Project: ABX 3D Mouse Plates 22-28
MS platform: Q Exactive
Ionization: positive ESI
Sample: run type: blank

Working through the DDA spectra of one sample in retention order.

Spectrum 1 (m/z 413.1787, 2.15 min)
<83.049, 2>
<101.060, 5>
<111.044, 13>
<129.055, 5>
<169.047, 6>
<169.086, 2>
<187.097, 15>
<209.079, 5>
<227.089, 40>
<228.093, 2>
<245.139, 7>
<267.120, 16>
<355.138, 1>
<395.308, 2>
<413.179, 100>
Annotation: Likely formula C18H30O9 ([M+Na]+, ion C18H30NaO9+).
Annotated peaks: 83.049 C5H7O+ | 101.060 C5H9O2+ | 111.044 C6H7O2+ | 129.055 C6H9O3+ | 169.047 C6H10NaO4+ | 169.086 C9H13O3+ | 187.097 C9H15O4+ | 209.079 C9H14NaO4+ | 227.089 C9H16NaO5+ | 245.139 C12H21O5+ | 267.120 C12H20NaO5+ | 413.179 C18H30NaO9+ precursor

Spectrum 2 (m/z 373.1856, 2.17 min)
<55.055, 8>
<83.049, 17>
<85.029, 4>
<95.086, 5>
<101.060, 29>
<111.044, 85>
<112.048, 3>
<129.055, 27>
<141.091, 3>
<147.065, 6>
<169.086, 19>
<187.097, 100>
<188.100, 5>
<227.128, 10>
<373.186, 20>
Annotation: Composition C18H29O8+; not identified further.
Annotated peaks: 55.055 C4H7+ | 83.049 C5H7O+ | 95.086 C7H11+ | 101.060 C5H9O2+ | 111.044 C6H7O2+ | 129.055 C6H9O3+ | 147.065 C6H11O4+ | 169.086 C9H13O3+ | 187.097 C9H15O4+ | 227.128 C12H19O4+ | 373.186 C18H29O8+ precursor

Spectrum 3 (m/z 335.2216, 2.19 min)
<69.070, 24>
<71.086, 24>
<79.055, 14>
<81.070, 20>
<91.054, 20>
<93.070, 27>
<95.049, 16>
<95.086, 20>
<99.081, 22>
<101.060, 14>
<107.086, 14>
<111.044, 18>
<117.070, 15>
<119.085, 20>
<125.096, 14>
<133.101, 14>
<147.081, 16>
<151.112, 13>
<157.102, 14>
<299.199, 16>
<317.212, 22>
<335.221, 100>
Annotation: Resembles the [M+H-H2O]+ spectrum of FA 18:3;O2 (m/z 293.2111); the precursor differs by +C2H2O. Ion formula C20H31O4+. The scaffold is a hypothesis.
Annotated peaks: 69.070 C5H9+ | 79.055 C6H7+ | 81.070 C6H9+ | 91.054 C7H7+ | 93.070 C7H9+ | 95.049 C6H7O+ | 95.086 C7H11+ | 107.086 C8H11+ | 111.044 C6H7O2+ | 117.070 C9H9+ | 119.085 C9H11+ | 125.096 C8H13O+ | 133.101 C10H13+ | 147.081 C10H11O+ | 151.112 C10H15O+ | 157.102 C12H13+ | 317.212 C20H29O3+ (loss of H2O) | 335.221 C20H31O4+ precursor

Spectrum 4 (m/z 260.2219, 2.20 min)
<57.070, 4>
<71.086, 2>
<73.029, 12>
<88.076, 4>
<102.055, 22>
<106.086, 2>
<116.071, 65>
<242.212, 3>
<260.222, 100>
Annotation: Likely formula C14H29NO3 ([M+H]+, ion C14H30NO3+).
Annotated peaks: 57.070 C4H9+ | 73.029 C3H5O2+ | 88.076 C4H10NO+ | 102.055 C4H8NO2+ | 116.071 C5H10NO2+ | 242.212 C14H28NO2+ (loss of H2O) | 260.222 C14H30NO3+ precursor

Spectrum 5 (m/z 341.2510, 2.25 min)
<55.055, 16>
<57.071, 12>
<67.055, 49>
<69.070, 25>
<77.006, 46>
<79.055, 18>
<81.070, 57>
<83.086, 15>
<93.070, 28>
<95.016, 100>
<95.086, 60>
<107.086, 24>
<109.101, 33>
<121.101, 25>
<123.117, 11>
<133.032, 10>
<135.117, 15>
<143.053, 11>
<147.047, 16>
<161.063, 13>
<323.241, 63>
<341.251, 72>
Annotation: Precursor ion composition C20H37O2S+; no structure assigned.
Annotated peaks: 55.055 C4H7+ | 57.071 C4H9+ | 67.055 C5H7+ | 69.070 C5H9+ | 77.006 C2H5OS+ | 79.055 C6H7+ | 81.070 C6H9+ | 83.086 C6H11+ | 93.070 C7H9+ | 95.016 C2H7O2S+ | 95.086 C7H11+ | 107.086 C8H11+ | 109.101 C8H13+ | 121.101 C9H13+ | 123.117 C9H15+ | 133.032 C5H9O2S+ | 135.117 C10H15+ | 143.053 C7H11OS+ | 147.047 C6H11O2S+ | 161.063 C7H13O2S+ | 323.241 C20H35OS+ (loss of H2O) | 341.251 C20H37O2S+ precursor

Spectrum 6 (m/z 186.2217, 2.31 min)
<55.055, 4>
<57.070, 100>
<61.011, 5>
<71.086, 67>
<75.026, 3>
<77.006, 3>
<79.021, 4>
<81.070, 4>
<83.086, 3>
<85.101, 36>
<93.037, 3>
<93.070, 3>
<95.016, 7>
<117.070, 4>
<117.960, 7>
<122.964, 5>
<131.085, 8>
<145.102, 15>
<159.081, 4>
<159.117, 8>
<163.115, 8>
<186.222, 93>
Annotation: Composition C12H28N+; not identified further. Class: Organonitrogen compounds.
Annotated peaks: 55.055 C4H7+ | 57.070 C4H9+ | 71.086 C5H11+ | 85.101 C6H13+ | 186.222 C12H28N+ precursor

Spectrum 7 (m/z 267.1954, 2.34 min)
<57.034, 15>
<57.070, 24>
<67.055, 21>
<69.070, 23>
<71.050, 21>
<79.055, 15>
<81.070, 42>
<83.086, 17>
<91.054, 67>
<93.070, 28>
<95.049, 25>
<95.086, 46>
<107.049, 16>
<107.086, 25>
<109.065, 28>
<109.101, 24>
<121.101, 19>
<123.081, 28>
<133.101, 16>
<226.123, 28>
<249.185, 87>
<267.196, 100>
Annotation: Level 3: related to FA 18:3;O, with -C2H4 (-28.0313 Da). So [M+H]+ of C16H26O3. Likely change: C2H4 fewer (chain two carbons shorter). The scaffold is a hypothesis.
Annotated peaks: 57.034 C3H5O+ | 57.070 C4H9+ | 67.055 C5H7+ | 69.070 C5H9+ | 71.050 C4H7O+ | 79.055 C6H7+ | 81.070 C6H9+ | 83.086 C6H11+ | 91.054 C7H7+ | 93.070 C7H9+ | 95.049 C6H7O+ | 95.086 C7H11+ | 107.049 C7H7O+ | 107.086 C8H11+ | 109.065 C7H9O+ | 109.101 C8H13+ | 121.101 C9H13+ | 123.081 C8H11O+ | 133.101 C10H13+ | 249.185 C16H25O2+ (loss of H2O) | 267.196 C16H27O3+ precursor

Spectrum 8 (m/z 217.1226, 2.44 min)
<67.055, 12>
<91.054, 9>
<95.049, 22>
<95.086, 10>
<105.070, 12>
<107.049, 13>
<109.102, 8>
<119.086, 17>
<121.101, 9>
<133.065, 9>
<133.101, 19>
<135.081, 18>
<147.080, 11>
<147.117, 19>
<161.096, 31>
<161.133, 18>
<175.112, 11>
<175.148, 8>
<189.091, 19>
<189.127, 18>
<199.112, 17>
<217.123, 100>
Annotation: Composition C14H17O2+; not identified further.
Annotated peaks: 67.055 C5H7+ | 91.054 C7H7+ | 95.049 C6H7O+ | 95.086 C7H11+ | 105.070 C8H9+ | 107.049 C7H7O+ | 109.102 C8H13+ | 119.086 C9H11+ (loss of C5H6O2) | 121.101 C9H13+ (loss of C5H4O2) | 133.065 C9H9O+ (loss of C5H8O) | 133.101 C10H13+ (loss of C4H4O2) | 135.081 C9H11O+ (loss of C5H6O) | 147.080 C10H11O+ (loss of C4H6O) | 147.117 C11H15+ (loss of C3H2O2) | 161.096 C11H13O+ (loss of C3H4O) | 161.133 C12H17+ (loss of C2O2) | 175.112 C12H15O+ (loss of C2H2O) | 189.091 C12H13O2+ (loss of C2H4) | 189.127 C13H17O+ (loss of CO) | 199.112 C14H15O+ (loss of H2O) | 217.123 C14H17O2+ precursor

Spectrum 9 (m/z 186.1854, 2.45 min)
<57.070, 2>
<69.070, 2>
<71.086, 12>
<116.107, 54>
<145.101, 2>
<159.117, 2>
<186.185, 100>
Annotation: Likely formula C11H23NO ([M+H]+, ion C11H24NO+).
Annotated peaks: 71.086 C5H11+ | 116.107 C6H14NO+ (loss of C5H10) | 186.185 C11H24NO+ precursor
Ranked candidates for C11H23NO [M+H]+: 4-methyl-N-(2-methylbutyl)pentanamide, CCC(C)CNC(=O)CCC(C)C (0.18) | CCC(C)CNC(=O)C(C)C(C)C (in silico) (0.13) | N-[(2S)-2-methylbutyl]hexanamide, CCCCCC(=O)NCC(C)CC (0.11) | N-pentylhexanamide, CCCCCNC(=O)CCCCC (0.05) | 3-methyl-N-(2-methylbutyl)pentanamide, CCC(C)CNC(=O)CC(C)CC (0.03) | something else (0.50)

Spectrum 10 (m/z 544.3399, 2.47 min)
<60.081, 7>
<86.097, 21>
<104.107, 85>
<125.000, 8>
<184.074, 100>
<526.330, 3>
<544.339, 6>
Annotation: Composition C26H52NNaO7P+; not identified further. This ion alone may not settle the call.
Annotated peaks: 60.081 C3H10N+ | 86.097 C5H12N+ | 104.107 C5H14NO+ | 544.339 C26H52NNaO7P+ precursor

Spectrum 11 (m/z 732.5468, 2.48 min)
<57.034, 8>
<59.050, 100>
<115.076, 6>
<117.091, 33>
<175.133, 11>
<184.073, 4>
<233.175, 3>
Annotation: Best structure, with high confidence: PPG (12), CC(O)COC(C)COC(C)COC(C)COC(C)COC(C)COC(C)COC(C)COC(C)COC(C)COC(C)COC(C)CO (C36H74O13, [M+NH4]+). Class: Organooxygen compounds.
Annotated peaks: 57.034 C3H5O+ | 59.050 C3H7O+ | 115.076 C6H11O2+ | 117.091 C6H13O2+ | 175.133 C9H19O3+
Ranked candidates for C36H74O13 [M+NH4]+: PPG (12), CC(O)COC(C)COC(C)COC(C)COC(C)COC(C)COC(C)COC(C)COC(C)COC(C)COC(C)COC(C)CO (0.95) | something else (0.05)

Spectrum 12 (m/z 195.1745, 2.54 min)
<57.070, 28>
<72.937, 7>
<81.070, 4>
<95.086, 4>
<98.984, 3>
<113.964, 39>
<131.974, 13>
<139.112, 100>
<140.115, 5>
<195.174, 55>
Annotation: Likely formula C13H22O ([M+H]+, ion C13H23O+).
Annotated peaks: 57.070 C4H9+ | 139.112 C9H15O+ (loss of C4H8) | 195.174 C13H23O+ precursor

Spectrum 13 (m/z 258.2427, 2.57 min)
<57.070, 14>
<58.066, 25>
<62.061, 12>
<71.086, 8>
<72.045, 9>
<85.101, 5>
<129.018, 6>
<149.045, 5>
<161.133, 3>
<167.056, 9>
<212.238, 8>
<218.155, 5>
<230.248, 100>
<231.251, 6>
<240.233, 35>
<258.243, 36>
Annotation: Likely formula C15H31NO2 ([M+H]+, ion C15H32NO2+).
Annotated peaks: 57.070 C4H9+ | 58.066 C3H8N+ | 62.061 C2H8NO+ | 71.086 C5H11+ | 72.045 C3H6NO+ | 85.101 C6H13+ | 212.238 C14H30N+ (loss of CH2O2) | 230.248 C14H32NO+ (loss of CO) | 240.233 C15H30NO+ (loss of H2O) | 258.243 C15H32NO2+ precursor
Ranked candidates for C15H31NO2 [M+H]+: CCCCCCCCCCCCN(C=O)CCO (in silico) (0.20) | something else (0.80)

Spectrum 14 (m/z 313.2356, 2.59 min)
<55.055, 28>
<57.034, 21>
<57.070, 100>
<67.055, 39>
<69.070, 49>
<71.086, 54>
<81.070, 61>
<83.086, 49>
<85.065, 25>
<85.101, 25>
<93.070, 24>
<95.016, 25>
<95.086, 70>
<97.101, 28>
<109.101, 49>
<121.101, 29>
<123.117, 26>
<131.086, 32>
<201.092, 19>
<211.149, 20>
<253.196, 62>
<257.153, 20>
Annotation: Composition C18H33O4+; not identified further.
Annotated peaks: 55.055 C4H7+ | 57.034 C3H5O+ | 57.070 C4H9+ | 67.055 C5H7+ | 69.070 C5H9+ | 71.086 C5H11+ | 81.070 C6H9+ | 83.086 C6H11+ | 85.065 C5H9O+ | 85.101 C6H13+ | 93.070 C7H9+ | 95.086 C7H11+ | 97.101 C7H13+ | 109.101 C8H13+ | 121.101 C9H13+ | 123.117 C9H15+ | 131.086 C10H11+ | 211.149 C16H19+

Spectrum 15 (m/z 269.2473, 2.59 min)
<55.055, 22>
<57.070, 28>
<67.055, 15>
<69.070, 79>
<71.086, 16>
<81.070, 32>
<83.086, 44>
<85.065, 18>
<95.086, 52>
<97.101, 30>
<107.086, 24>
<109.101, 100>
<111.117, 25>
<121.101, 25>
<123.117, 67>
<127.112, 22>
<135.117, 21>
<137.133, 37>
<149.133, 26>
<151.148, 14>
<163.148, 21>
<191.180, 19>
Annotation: Likely formula C17H32O2 ([M+H]+, ion C17H33O2+).
Annotated peaks: 55.055 C4H7+ | 57.070 C4H9+ | 67.055 C5H7+ | 69.070 C5H9+ | 71.086 C5H11+ | 81.070 C6H9+ | 83.086 C6H11+ | 85.065 C5H9O+ | 95.086 C7H11+ | 97.101 C7H13+ | 107.086 C8H11+ | 109.101 C8H13+ | 111.117 C8H15+ | 121.101 C9H13+ | 123.117 C9H15+ | 127.112 C8H15O+ | 135.117 C10H15+ | 137.133 C10H17+ | 151.148 C11H19+ | 191.180 C14H23+ (loss of C3H10O2)
Ranked candidates for C17H32O2 [M+H]+: CC(O)CC1C(C)(O)CCC2C(C)(C)CCCC21C (0.16) | something else (0.84)

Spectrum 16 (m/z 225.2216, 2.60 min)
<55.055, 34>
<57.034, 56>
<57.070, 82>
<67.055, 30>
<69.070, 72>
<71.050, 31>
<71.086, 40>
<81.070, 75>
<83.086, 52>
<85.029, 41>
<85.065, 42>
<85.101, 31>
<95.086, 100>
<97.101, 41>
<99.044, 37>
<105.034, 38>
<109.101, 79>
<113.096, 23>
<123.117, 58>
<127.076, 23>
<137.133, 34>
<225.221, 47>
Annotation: Composition C15H29O+; not identified further.
Annotated peaks: 55.055 C4H7+ | 57.034 C3H5O+ | 57.070 C4H9+ | 67.055 C5H7+ | 69.070 C5H9+ | 71.050 C4H7O+ | 71.086 C5H11+ | 81.070 C6H9+ | 83.086 C6H11+ | 85.065 C5H9O+ | 85.101 C6H13+ | 95.086 C7H11+ | 97.101 C7H13+ | 109.101 C8H13+ | 113.096 C7H13O+ | 123.117 C9H15+ | 137.133 C10H17+ (loss of C5H12O) | 225.221 C15H29O+ precursor

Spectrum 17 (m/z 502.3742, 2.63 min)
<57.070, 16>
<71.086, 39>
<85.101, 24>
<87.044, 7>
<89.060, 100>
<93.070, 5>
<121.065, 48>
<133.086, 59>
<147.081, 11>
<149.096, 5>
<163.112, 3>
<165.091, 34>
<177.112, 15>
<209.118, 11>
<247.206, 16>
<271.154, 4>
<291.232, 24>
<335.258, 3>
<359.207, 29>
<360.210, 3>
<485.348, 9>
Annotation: Composition C27H52NO7+; not identified further.
Annotated peaks: 57.070 C4H9+ | 71.086 C5H11+ | 85.101 C6H13+ | 87.044 C4H7O2+ | 93.070 C7H9+ | 121.065 C8H9O+ | 147.081 C10H11O+ | 149.096 C10H13O+ | 165.091 C10H13O2+ | 209.118 C12H17O3+ | 247.206 C17H27O+ | 359.207 C18H31O7+ | 485.348 C27H49O7+ (loss of NH3)

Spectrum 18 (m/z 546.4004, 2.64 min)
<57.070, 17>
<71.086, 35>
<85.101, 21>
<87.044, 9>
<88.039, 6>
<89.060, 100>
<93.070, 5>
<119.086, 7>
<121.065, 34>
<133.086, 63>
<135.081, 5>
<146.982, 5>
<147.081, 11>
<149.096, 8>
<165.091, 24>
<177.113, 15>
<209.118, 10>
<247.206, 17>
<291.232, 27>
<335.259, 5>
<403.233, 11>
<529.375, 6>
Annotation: Composition C29H56NO8+; not identified further.
Annotated peaks: 57.070 C4H9+ | 71.086 C5H11+ | 85.101 C6H13+ | 87.044 C4H7O2+ | 93.070 C7H9+ | 119.086 C9H11+ | 121.065 C8H9O+ | 135.081 C9H11O+ | 147.081 C10H11O+ | 149.096 C10H13O+ | 165.091 C10H13O2+ | 209.118 C12H17O3+ | 247.206 C17H27O+ | 291.232 C19H31O2+ | 403.233 C20H35O8+ | 529.375 C29H53O8+ (loss of NH3)

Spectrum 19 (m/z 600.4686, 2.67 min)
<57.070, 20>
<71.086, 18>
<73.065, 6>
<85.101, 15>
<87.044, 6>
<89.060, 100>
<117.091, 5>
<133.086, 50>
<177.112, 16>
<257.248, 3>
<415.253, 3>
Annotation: Level 2: Polidocanol | C30H62O10 | [M+NH4]+ | CCCCCCCCCCCCOCCOCCOCCOCCOCCOCCOCCOCCOCCO Branching and double-bond position are not determined by this spectrum.
Annotated peaks: 57.070 C4H9+ | 71.086 C5H11+ | 73.065 C4H9O+ | 85.101 C6H13+ | 87.044 C4H7O2+ | 89.060 C4H9O2+ | 117.091 C6H13O2+ | 133.086 C6H13O3+ | 177.112 C8H17O4+ | 257.248 C16H33O2+

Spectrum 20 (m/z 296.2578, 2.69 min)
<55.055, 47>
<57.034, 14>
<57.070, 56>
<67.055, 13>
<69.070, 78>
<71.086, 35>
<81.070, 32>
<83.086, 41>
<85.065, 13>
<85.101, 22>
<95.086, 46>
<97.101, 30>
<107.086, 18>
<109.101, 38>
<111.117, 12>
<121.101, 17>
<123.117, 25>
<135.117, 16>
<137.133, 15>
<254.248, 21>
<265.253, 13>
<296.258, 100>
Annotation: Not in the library, but it fragments like FA 18:2;O offset by -0.9840 = +HN -O. Likely C18H33NO2, observed as [M+H]+. Treat the relationship as a lead only.
Annotated peaks: 55.055 C4H7+ | 57.070 C4H9+ | 67.055 C5H7+ | 69.070 C5H9+ | 71.086 C5H11+ | 81.070 C6H9+ | 83.086 C6H11+ | 85.065 C5H9O+ | 85.101 C6H13+ | 95.086 C7H11+ | 97.101 C7H13+ | 107.086 C8H11+ | 109.101 C8H13+ | 111.117 C8H15+ | 121.101 C9H13+ | 123.117 C9H15+ | 135.117 C10H15+ | 137.133 C10H17+ | 296.258 C18H34NO2+ precursor

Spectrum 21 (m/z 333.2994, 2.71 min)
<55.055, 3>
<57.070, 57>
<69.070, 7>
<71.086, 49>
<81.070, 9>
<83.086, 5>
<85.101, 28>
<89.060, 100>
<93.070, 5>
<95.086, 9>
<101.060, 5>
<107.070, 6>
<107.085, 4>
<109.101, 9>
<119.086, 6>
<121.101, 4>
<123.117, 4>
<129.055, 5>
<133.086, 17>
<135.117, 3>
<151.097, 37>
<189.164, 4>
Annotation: Likely formula C19H40O4 ([M+H]+, ion C19H41O4+).
Annotated peaks: 57.070 C4H9+ | 69.070 C5H9+ | 71.086 C5H11+ | 81.070 C6H9+ | 83.086 C6H11+ | 85.101 C6H13+ | 93.070 C7H9+ | 95.086 C7H11+ | 101.060 C5H9O2+ | 107.070 C4H11O3+ | 109.101 C8H13+ | 119.086 C9H11+ | 151.097 C6H15O4+
Ranked candidates for C19H40O4 [M+H]+: 2-[2-(2-tridecoxyethoxy)ethoxy]ethanol, CCCCCCCCCCCCCOCCOCCOCCO (0.55) | 2-[2-[2-(11-methyldodecoxy)ethoxy]ethoxy]ethanol, CC(C)CCCCCCCCCCOCCOCCOCCO (0.04) | something else (0.41)

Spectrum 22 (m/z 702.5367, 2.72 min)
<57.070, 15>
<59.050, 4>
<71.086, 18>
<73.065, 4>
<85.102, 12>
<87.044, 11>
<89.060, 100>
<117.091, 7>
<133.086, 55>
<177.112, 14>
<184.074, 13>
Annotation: Likely formula C35H72O12 ([M+NH4]+, ion C35H76NO12+). Class: Organooxygen compounds.
Annotated peaks: 57.070 C4H9+ | 71.086 C5H11+ | 85.102 C6H13+ | 87.044 C4H7O2+ | 89.060 C4H9O2+ | 117.091 C6H13O2+ | 133.086 C6H13O3+ | 177.112 C8H17O4+ | 184.074 C9H12O4+•
Ranked candidates for C35H72O12 [M+NH4]+: CCCCCCCCCCCCCOCCOCCOCCOCCOCCOCCOCCOCCOCCOCCOCCO (0.30) | CC(C)CCCCCCCCCCOCCOCCOCCOCCOCCOCCOCCOCCOCCOCCOCCO (0.08) | something else (0.62)

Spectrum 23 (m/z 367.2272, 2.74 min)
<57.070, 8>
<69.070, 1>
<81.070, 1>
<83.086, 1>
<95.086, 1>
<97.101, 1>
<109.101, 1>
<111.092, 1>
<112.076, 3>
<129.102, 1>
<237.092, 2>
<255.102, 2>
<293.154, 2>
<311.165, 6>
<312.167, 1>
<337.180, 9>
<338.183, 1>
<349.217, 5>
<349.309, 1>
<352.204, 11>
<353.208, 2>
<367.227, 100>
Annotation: The ion is best explained as C24H31O3+.
Annotated peaks: 57.070 C4H9+ | 69.070 C5H9+ | 81.070 C6H9+ | 83.086 C6H11+ | 95.086 C7H11+ | 97.101 C7H13+ | 109.101 C8H13+ | 237.092 C16H13O2+ | 255.102 C16H15O3+ | 293.154 C20H21O2+ (loss of C4H10O) | 311.165 C20H23O3+ (loss of C4H8) | 337.180 C22H25O3+ (loss of C2H6) | 349.217 C24H29O2+ (loss of H2O) | 352.204 C23H28O3+• | 367.227 C24H31O3+ precursor

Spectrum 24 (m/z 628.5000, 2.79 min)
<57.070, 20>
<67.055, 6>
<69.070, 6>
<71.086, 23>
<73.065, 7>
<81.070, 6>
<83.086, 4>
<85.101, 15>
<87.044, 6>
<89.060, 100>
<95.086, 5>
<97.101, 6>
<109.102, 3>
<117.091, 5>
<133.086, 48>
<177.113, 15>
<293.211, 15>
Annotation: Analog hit: Polidocanol | CCCCCCCCCCCCOCCOCCOCCOCCOCCOCCOCCOCCOCCO | [M+NH4]+ | delta +28.0313 | +C2H4. Formula C32H66O10, [M+NH4]+. Likely change: C2H4 more (chain two carbons longer, or two methyls). Treat the relationship as a lead only.
Annotated peaks: 57.070 C4H9+ | 69.070 C5H9+ | 71.086 C5H11+ | 73.065 C4H9O+ | 83.086 C6H11+ | 85.101 C6H13+ | 87.044 C4H7O2+ | 89.060 C4H9O2+ | 97.101 C7H13+ | 117.091 C6H13O2+ | 133.086 C6H13O3+ | 177.113 C8H17O4+

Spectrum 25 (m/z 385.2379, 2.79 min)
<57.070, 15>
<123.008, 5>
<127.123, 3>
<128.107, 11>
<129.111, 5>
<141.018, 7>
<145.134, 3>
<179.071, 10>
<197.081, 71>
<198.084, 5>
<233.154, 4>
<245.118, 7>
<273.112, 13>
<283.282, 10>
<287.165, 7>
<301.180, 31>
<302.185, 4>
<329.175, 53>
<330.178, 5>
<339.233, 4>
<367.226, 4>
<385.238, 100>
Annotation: Composition C24H33O4+; not identified further.
Annotated peaks: 57.070 C4H9+ | 141.018 C6H5O4+ | 179.071 C10H11O3+ | 197.081 C10H13O4+ | 233.154 C15H21O2+ | 245.118 C15H17O3+ | 273.112 C16H17O4+ | 287.165 C18H23O3+ (loss of C6H10O) | 301.180 C19H25O3+ (loss of C5H8O) | 329.175 C20H25O4+ (loss of C4H8) | 339.233 C23H31O2+ (loss of CH2O2) | 367.226 C24H31O3+ (loss of H2O) | 385.238 C24H33O4+ precursor
